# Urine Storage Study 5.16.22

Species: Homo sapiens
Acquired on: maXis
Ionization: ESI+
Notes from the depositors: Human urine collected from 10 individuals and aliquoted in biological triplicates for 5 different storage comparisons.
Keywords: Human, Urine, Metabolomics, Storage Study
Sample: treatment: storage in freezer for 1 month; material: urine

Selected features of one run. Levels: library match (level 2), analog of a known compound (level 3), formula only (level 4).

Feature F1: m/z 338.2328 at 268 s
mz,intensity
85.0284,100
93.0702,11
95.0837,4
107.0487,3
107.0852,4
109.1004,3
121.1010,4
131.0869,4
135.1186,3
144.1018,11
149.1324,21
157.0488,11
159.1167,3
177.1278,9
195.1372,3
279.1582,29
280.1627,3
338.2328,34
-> [M+H]+ of CAR 12:3, C19H31NO4 (rule-based lipid annotation).
Fragment ions: 338.2328 C19H32NO4+ precursor; 279.1582 C16H23O4+ (C3H9N lost); 177.1278 C12H17O+; 157.0488 C7H9O4+; 149.1324 C11H17+; 144.1018 C7H14NO2+; 121.1010 C9H13+; 107.0852 C8H11+; 93.0702 C7H9+; 85.0284 C4H5O2+

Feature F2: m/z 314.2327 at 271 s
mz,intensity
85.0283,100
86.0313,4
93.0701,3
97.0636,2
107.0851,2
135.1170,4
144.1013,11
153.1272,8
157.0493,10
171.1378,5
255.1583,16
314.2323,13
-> [M+H]+ of CAR 10:1, C17H31NO4 (rule-based lipid annotation).
Fragment ions: 314.2323 C17H32NO4+ precursor; 255.1583 C14H23O4+ (C3H9N lost); 171.1378 C10H19O2+; 157.0493 C7H9O4+; 153.1272 C10H17O+; 144.1013 C7H14NO2+; 135.1170 C10H15+; 85.0283 C4H5O2+

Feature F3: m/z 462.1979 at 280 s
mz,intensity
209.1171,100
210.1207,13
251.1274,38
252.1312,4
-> Likely formula C20H28O11 ([M+NH4]+, ion C20H32NO11+). Confidence 0.99.
Fragment ions: 251.1274 C14H19O4+; 209.1171 C12H17O3+

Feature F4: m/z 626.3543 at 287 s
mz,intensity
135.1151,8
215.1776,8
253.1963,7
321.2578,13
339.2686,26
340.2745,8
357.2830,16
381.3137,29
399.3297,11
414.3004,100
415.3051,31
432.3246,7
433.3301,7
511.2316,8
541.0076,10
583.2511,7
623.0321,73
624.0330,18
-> Likely formula C32H51NO11 ([M+H]+, ion C32H52NO11+). Confidence 0.91.
Possible structures for C32H51NO11 [M+H]+ (probability): Glycochenodeoxycholic acid 3-glucuronide, CC(CCC(=O)NCC(=O)O)C1CCC2C3C(O)CC4CC(OC5OC(C(=O)O)C(O)C(O)C5O)CCC4(C)C3CCC12C, p=0.23; CC(CCC(=O)NCC(=O)O)C1CCC2C3CCC4CC(OC5OC(C(=O)O)C(O)C(O)C5O)CCC4(C)C3CC(O)C12C (in silico), p=0.13; other, p=0.64
Fragment ions: 433.3301 C27H45O4+; 432.3246 C30H42NO+; 414.3004 C26H40NO3+; 381.3137 C27H41O+; 339.2686 C24H35O+; 321.2578 C24H33+; 215.1776 C16H23+

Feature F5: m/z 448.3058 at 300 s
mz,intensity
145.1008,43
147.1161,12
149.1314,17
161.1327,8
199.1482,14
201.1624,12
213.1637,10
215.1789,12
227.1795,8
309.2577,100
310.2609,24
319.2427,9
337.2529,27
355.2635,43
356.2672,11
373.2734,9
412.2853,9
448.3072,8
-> Composition C26H42NO5+; not identified further. Confidence 1.00.
Fragment ions: 448.3072 C26H42NO5+ precursor; 412.2853 C26H38NO3+ (2 H2O lost); 373.2734 C24H37O3+ (C2H5NO2 lost); 355.2635 C24H35O2+ (C2H7NO3 lost); 337.2529 C24H33O+; 319.2427 C24H31+; 309.2577 C23H33+; 227.1795 C17H23+; 215.1789 C16H23+; 213.1637 C16H21+; 201.1624 C15H21+; 199.1482 C15H19+; 161.1327 C12H17+; 149.1314 C11H17+; 147.1161 C11H15+; 145.1008 C11H13+

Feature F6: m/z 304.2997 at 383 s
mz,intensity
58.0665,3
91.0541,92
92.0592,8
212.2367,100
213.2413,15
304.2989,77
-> Benzododecinium, CCCCCCCCCCCC[N+](C)(C)Cc1ccccc1 or a close isomer (C21H38N, [M]+). Confidence 0.97.
Possible structures for C21H38N [M]+ (probability): Benzododecinium, CCCCCCCCCCCC[N+](C)(C)Cc1ccccc1, p=0.97; other, p=0.03
Fragment ions: 304.2989 C21H38N+ precursor; 212.2367 C14H30N+ (C7H8 lost); 91.0541 C7H7+

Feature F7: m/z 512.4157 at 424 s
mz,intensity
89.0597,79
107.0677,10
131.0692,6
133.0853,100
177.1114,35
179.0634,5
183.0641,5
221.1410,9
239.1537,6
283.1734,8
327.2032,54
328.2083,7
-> Likely formula C26H54O8 ([M+NH4]+, ion C26H58NO8+). Likely class: Organooxygen compounds. Confidence 0.95.
Possible structures for C26H54O8 [M+NH4]+ (probability): Dodecylheptaglycol, CCCCCCCCCCCCOCCOCCOCCOCCOCCOCCOCCO, p=0.30; CCCCCCCCCCC(C)OCCOCCOCCOCCOCCOCCOCCO (in silico), p=0.05; other, p=0.65
Fragment ions: 283.1734 C12H27O7+; 183.0641 C9H11O4+; 177.1114 C8H17O4+; 133.0853 C6H13O3+; 131.0692 C6H11O3+; 89.0597 C4H9O2+

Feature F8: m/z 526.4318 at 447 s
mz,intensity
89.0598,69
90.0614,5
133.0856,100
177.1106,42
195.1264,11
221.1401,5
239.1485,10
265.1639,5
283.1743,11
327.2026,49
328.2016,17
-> Likely formula C27H56O8 ([M+NH4]+, ion C27H60NO8+). Confidence 0.98.
Possible structures for C27H56O8 [M+NH4]+ (probability): CCCCCCCCCCCCCOCCOCCOCCOCCOCCOCCOCCO, p=0.19; CCCCCCCCCCCC(C)OCCOCCOCCOCCOCCOCCOCCO (in silico), p=0.10; other, p=0.71
Fragment ions: 283.1743 C12H27O7+; 265.1639 C12H25O6+; 239.1485 C10H23O6+

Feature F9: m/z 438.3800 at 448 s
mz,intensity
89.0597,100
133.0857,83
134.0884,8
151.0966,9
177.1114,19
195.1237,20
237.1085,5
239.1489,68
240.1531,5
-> Likely formula C23H48O6 ([M+NH4]+, ion C23H52NO6+). Confidence 0.90.
Possible structures for C23H48O6 [M+NH4]+ (probability): 2-[2-[2-[2-(2-tridecoxyethoxy)ethoxy]ethoxy]ethoxy]ethanol, CCCCCCCCCCCCCOCCOCCOCCOCCOCCO, p=0.13; CCCCCCCCCCCC(C)OCCOCCOCCOCCOCCO (in silico), p=0.08; CCCCCCCC(CCCCC)OCCOCCOCCOCCOCCO, p=0.03; other, p=0.76
Fragment ions: 239.1489 C10H23O6+; 151.0966 C6H15O4+

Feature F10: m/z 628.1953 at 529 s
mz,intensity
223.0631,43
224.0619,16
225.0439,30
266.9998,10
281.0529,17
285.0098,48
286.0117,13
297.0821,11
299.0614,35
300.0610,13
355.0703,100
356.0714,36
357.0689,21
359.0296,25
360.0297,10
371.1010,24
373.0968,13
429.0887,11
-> No confident match or formula.

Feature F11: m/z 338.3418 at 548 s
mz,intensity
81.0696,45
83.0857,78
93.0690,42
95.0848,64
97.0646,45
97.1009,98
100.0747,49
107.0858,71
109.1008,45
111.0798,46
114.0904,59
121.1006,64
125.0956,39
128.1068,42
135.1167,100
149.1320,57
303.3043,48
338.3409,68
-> Composition C22H44NO+; not identified further. Confidence 1.00.
Fragment ions: 338.3409 C22H44NO+ precursor; 303.3043 C22H39+ (H2O + NH3 lost); 149.1320 C11H17+; 135.1167 C10H15+; 128.1068 C7H14NO+; 125.0956 C8H13O+; 121.1006 C9H13+; 114.0904 C6H12NO+; 111.0798 C7H11O+; 109.1008 C8H13+; 107.0858 C8H11+; 100.0747 C5H10NO+; 97.1009 C7H13+; 97.0646 C6H9O+; 95.0848 C7H11+; 93.0690 C7H9+; 83.0857 C6H11+; 81.0696 C6H9+

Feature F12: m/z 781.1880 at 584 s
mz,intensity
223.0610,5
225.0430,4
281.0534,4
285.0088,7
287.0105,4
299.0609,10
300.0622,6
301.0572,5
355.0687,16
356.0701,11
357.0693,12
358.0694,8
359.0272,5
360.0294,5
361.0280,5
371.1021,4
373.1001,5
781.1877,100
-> No confident match or formula.

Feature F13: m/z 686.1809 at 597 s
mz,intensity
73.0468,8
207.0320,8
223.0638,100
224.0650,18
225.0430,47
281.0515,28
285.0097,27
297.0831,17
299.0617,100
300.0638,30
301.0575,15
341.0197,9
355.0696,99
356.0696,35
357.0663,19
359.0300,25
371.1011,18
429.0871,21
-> Unknown.

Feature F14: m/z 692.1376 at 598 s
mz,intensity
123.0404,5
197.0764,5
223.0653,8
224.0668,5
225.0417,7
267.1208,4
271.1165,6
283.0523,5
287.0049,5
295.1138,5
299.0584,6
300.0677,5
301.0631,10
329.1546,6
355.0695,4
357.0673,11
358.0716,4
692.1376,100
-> Not annotated.

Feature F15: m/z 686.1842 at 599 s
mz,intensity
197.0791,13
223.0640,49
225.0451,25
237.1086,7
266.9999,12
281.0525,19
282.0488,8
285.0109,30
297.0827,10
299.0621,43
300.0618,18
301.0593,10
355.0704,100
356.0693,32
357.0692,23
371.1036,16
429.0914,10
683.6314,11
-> No annotation.

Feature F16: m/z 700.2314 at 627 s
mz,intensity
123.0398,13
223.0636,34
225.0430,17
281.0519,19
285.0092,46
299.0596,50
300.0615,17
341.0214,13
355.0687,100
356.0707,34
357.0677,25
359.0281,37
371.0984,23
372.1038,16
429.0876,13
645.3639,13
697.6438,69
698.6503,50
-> No confident match or formula.

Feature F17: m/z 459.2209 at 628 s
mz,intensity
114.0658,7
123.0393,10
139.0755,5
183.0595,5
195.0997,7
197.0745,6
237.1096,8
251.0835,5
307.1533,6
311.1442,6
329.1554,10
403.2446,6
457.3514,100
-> No confident match or formula.

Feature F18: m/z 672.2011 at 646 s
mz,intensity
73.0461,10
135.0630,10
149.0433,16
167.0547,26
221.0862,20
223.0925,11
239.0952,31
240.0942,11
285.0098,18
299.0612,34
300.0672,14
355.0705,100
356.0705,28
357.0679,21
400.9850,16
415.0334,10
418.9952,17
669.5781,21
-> No annotation.

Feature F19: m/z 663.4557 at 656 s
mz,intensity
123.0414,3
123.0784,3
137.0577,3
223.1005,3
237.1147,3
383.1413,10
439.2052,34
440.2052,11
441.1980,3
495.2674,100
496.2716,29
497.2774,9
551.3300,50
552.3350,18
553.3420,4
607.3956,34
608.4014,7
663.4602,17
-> [M+H]+ of Tris(2,4-di-tert-butylphenyl)phosphate (C42H63O4P); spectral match. c1cc(C(C)(C)C)cc(C(C)(C)C)c1OP(=O)(Oc1ccc(C(C)(C)C)cc1C(C)(C)C)Oc1ccc(C(C)(C)C)cc1C(C)(C)C.
Fragment ions: 551.3300 C34H48O4P+; 383.1413 C22H24O4P+
